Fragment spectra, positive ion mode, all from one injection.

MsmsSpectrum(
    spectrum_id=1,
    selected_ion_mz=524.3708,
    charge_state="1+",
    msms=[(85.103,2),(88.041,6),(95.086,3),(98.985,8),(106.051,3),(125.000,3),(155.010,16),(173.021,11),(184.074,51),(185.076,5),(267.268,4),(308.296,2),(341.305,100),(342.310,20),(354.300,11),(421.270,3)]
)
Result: Composition C26H55NO7P+; not identified further. Class: Glycerophospholipids. Retention time: 7.0 min.
Assigned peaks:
  354.300: C21H40NO3+
  341.305: C21H41O3+
  267.268: C18H35O+
  184.074: C5H15NO4P+
  173.021: C3H10O6P+
  155.010: C3H8O5P+
  98.985: H4O4P+

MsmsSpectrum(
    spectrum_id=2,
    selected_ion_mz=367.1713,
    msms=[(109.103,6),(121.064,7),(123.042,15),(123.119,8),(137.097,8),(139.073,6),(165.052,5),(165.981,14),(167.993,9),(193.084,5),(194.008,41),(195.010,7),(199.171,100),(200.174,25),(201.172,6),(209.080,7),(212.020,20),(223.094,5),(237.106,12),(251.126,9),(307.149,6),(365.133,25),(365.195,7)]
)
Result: No confident match or formula. Retention time: 8.7 min.

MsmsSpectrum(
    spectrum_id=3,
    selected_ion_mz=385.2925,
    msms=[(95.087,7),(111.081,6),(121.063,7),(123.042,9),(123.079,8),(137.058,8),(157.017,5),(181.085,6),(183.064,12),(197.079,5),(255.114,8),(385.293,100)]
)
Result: Unknown. Retention time: 7.3 min.

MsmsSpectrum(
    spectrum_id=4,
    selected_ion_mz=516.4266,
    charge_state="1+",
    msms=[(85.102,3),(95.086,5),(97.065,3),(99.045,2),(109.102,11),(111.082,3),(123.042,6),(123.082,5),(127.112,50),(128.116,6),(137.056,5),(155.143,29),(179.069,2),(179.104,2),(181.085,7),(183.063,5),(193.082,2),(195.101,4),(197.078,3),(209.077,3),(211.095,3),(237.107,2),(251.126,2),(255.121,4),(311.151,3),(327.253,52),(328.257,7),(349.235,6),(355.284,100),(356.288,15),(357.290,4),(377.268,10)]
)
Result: C29H58NO6+; most likely C29H54O6 as [M+NH4]+. No structure assigned. Class: Glycerolipids. Retention time: 10.1 min.
Assigned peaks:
  355.284: C21H39O4+
  327.253: C19H35O4+
  155.143: C10H19O+
  127.112: C8H15O+
  109.102: C8H13+
  95.086: C7H11+

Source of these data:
Organism or sample type: Homo sapiens
Mass spectrometer: maXis
Preparation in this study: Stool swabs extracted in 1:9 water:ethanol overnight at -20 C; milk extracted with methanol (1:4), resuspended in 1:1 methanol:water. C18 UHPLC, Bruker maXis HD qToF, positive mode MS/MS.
Material: milk feed
Method: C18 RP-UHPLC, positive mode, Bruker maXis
Clinical group: preterm infant
Study: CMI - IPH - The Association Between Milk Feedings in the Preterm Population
